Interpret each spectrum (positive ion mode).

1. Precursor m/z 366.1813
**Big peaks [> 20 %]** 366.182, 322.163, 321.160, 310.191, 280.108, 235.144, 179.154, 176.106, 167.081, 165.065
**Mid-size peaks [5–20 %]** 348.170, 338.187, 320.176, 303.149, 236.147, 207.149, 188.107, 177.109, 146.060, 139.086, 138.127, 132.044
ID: C21H23N3O3, seen as [M+H]+. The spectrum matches Brevianamide A, CC1(C)C2CC34CCCN3C(=O)C2(CC12Nc1ccccc1C2=O)NC4=O (MSI level 2). Isomers are not excluded. (Organoheterocyclic compounds / Azaspirodecane derivatives). Eluted at 3.5 min.
Assigned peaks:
- 132.044 C8H6NO+
- 138.127 C9H16N+
- 139.086 C7H11N2O+
- 146.060 C9H8NO+
- 165.065 C8H9N2O2+
- 167.081 C8H11N2O2+
- 176.106 C11H14NO+
- 179.154 C11H19N2+
- 188.107 C12H14NO+
- 207.149 C12H19N2O+
- 235.144 C13H19N2O2+
- 303.149 C20H19N2O+ (CH5NO2 lost)
- 310.191 C19H24N3O+ (C2O2 lost)
- 321.160 C20H21N2O2+ (CH3NO lost)
- 348.170 C21H22N3O2+ (H2O lost)
- 366.182 C21H24N3O3+ (precursor)

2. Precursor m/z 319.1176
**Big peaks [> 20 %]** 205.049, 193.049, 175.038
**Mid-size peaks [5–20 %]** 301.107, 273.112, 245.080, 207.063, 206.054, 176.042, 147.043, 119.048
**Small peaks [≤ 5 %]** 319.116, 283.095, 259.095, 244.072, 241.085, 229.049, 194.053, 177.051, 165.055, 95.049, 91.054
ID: The ion is C17H19O6+. (p = 1.00). Eluted at 3.7 min.
Assigned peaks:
- 119.048 C8H7O+
- 147.043 C9H7O2+
- 175.038 C10H7O3+
- 193.049 C10H9O4+
- 205.049 C11H9O4+
- 207.063 C11H11O4+
- 245.080 C14H13O4+ (C3H6O2 lost)
- 273.112 C16H17O4+ (CH2O2 lost)
- 283.095 C17H15O4+ (2 H2O lost)
- 301.107 C17H17O5+ (H2O lost)
- 319.116 C17H19O6+ (precursor)

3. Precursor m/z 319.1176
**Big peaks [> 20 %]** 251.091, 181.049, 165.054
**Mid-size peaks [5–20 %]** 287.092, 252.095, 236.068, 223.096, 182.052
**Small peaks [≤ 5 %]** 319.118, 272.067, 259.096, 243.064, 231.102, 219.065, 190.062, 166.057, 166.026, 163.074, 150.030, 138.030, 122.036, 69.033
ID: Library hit: Dechlorogriseofulvin; C17H18O6; [M+H]+; COC1=CC(=O)CC(C)C12Oc1cc(OC)cc(OC)c1C2=O. Regioisomers cannot be ruled out by MS2. Compound class: Benzofurans. Eluted at 3.8 min.
Assigned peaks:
- 163.074 C10H11O2+
- 165.054 C9H9O3+
- 181.049 C9H9O4+
- 219.065 C12H11O4+
- 223.096 C12H15O4+ (C5H4O2 lost)
- 231.102 C14H15O3+ (C3H4O3 lost)
- 243.064 C14H11O4+ (C3H8O2 lost)
- 251.091 C13H15O5+ (C4H4O lost)
- 259.096 C15H15O4+ (C2H4O2 lost)
- 319.118 C17H19O6+ (precursor)

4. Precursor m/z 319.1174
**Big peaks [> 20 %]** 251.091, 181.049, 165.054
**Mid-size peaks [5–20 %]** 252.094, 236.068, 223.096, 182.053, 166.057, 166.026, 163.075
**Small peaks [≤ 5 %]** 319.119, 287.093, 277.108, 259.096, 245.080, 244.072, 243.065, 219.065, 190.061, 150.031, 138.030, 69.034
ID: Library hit: Dechlorogriseofulvin; C17H18O6; [M+H]+; COC1=CC(=O)CC(C)C12Oc1cc(OC)cc(OC)c1C2=O. Belongs to Organoheterocyclic compounds > Benzofurans. Eluted at 3.8 min.
Assigned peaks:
- 163.075 C10H11O2+
- 165.054 C9H9O3+
- 181.049 C9H9O4+
- 219.065 C12H11O4+
- 223.096 C12H15O4+ (C5H4O2 lost)
- 243.065 C14H11O4+ (C3H8O2 lost)
- 245.080 C14H13O4+ (C3H6O2 lost)
- 251.091 C13H15O5+ (C4H4O lost)
- 259.096 C15H15O4+ (C2H4O2 lost)
- 319.119 C17H19O6+ (precursor)

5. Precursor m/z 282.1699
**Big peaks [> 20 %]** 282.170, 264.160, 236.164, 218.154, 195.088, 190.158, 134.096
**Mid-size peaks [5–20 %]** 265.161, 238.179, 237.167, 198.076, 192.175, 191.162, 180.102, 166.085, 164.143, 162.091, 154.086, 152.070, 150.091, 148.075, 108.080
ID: Ion C15H24NO4+, likely [M+H]+ of C15H23NO4; structure open. (p = 0.94). Eluted at 3.8 min.
Assigned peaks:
- 108.080 C7H10N+
- 134.096 C9H12N+
- 148.075 C9H10NO+
- 150.091 C9H12NO+
- 152.070 C8H10NO2+
- 154.086 C8H12NO2+
- 162.091 C10H12NO+
- 164.143 C11H18N+
- 166.085 C9H12NO2+
- 190.158 C13H20N+ (C2H4O4 lost)
- 195.088 C10H13NO3+•
- 218.154 C14H20NO+ (CH2O2 + H2O lost)
- 236.164 C14H22NO2+ (CH2O2 lost)
- 238.179 C14H24NO2+ (CO2 lost)
- 282.170 C15H24NO4+ (precursor)
Chance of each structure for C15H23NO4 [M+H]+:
- 0.22 CCCCCCC1C(C(=O)O)=C(C)N=C(C)C1C(=O)O
- 0.06 Dainic Acid A, CC(C)=CCC=C(C)C1CNC(C(=O)O)C1CC(=O)O
- 0.72 not listed

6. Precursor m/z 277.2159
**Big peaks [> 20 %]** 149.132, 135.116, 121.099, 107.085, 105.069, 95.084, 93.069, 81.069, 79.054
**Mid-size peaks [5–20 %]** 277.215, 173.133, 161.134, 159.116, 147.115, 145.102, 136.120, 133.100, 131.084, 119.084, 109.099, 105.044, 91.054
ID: The ion is C18H29O2+. (p = 1.00). Eluted at 3.9 min.
Assigned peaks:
- 79.054 C6H7+
- 81.069 C6H9+
- 91.054 C7H7+
- 93.069 C7H9+
- 95.084 C7H11+
- 105.069 C8H9+
- 107.085 C8H11+
- 119.084 C9H11+
- 131.084 C10H11+
- 133.100 C10H13+
- 135.116 C10H15+
- 149.132 C11H17+
- 159.116 C12H15+
- 277.215 C18H29O2+ (precursor)

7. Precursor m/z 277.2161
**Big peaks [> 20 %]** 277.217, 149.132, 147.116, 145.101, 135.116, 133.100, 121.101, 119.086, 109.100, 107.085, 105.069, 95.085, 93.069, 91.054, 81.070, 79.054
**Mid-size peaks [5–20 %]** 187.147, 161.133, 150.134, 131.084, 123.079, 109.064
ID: The ion is C18H29O2+. Class: Prenol lipids. (p = 1.00). Eluted at 4.1 min.
Assigned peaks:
- 79.054 C6H7+
- 81.070 C6H9+
- 91.054 C7H7+
- 93.069 C7H9+
- 95.085 C7H11+
- 105.069 C8H9+
- 107.085 C8H11+
- 109.064 C7H9O+
- 109.100 C8H13+
- 119.086 C9H11+
- 121.101 C9H13+
- 131.084 C10H11+
- 133.100 C10H13+
- 135.116 C10H15+
- 145.101 C11H13+
- 147.116 C11H15+
- 149.132 C11H17+
- 161.133 C12H17+
- 187.147 C14H19+ (C4H10O2 lost)
- 277.217 C18H29O2+ (precursor)

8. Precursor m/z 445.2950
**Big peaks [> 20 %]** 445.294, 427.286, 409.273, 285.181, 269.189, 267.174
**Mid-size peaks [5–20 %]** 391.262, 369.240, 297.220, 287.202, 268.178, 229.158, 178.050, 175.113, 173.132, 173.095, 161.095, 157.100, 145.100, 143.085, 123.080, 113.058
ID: The ion is C27H41O5+. Class: Steroids and steroid derivatives. (p = 0.94). Eluted at 4.1 min.
Assigned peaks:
- 143.085 C11H11+
- 145.100 C11H13+
- 157.100 C12H13+
- 161.095 C11H13O+
- 173.095 C12H13O+
- 173.132 C13H17+
- 229.158 C16H21O+
- 267.174 C19H23O+
- 269.189 C19H25O+
- 297.220 C21H29O+
- 369.240 C24H33O3+ (C3H8O2 lost)
- 391.262 C27H35O2+ (3 H2O lost)
- 409.273 C27H37O3+ (2 H2O lost)
- 445.294 C27H41O5+ (precursor)

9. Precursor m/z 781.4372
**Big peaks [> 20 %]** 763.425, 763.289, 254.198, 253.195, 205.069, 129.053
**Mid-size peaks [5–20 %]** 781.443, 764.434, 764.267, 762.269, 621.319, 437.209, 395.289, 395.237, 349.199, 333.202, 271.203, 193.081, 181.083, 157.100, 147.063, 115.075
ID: The ion is C41H65O14+. Class: Steroids and steroid derivatives. (p = 0.90). Eluted at 4.2 min.
Assigned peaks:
- 115.075 C6H11O2+
- 129.053 C6H9O3+
- 157.100 C12H13+
- 205.069 C8H13O6+
- 253.195 C19H25+
- 271.203 C19H27O+
- 349.199 C20H29O5+
- 763.425 C41H63O13+ (H2O lost)
- 764.434 C41H64O13+•

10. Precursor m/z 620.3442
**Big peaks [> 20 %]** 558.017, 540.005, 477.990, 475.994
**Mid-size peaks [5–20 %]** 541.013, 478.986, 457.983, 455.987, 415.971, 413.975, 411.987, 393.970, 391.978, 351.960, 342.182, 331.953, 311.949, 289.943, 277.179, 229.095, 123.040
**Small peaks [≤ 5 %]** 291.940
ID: No annotation. Eluted at 4.3 min.

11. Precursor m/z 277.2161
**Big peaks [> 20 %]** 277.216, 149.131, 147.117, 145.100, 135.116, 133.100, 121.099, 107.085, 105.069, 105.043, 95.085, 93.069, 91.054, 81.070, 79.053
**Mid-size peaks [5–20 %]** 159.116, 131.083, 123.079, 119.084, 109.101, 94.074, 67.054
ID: The ion is C18H29O2+. (p = 1.00). Eluted at 4.5 min.
Assigned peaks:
- 67.054 C5H7+
- 79.053 C6H7+
- 81.070 C6H9+
- 91.054 C7H7+
- 93.069 C7H9+
- 95.085 C7H11+
- 105.069 C8H9+
- 107.085 C8H11+
- 109.101 C8H13+
- 133.100 C10H13+
- 135.116 C10H15+
- 145.100 C11H13+
- 147.117 C11H15+
- 149.131 C11H17+
- 159.116 C12H15+
- 277.216 C18H29O2+ (precursor)

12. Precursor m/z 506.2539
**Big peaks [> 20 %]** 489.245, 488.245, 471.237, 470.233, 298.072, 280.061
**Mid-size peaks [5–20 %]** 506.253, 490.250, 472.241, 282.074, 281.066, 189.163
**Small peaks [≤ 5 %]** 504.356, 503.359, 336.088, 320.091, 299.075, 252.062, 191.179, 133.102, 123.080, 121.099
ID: No annotation. Eluted at 4.6 min.

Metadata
Organism: Monocillium ligusticum
MS platform: impact HD
Preparation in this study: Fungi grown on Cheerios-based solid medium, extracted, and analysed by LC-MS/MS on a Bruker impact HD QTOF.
Material: fungal culture extract
Medium: Cheerios-based medium
Study: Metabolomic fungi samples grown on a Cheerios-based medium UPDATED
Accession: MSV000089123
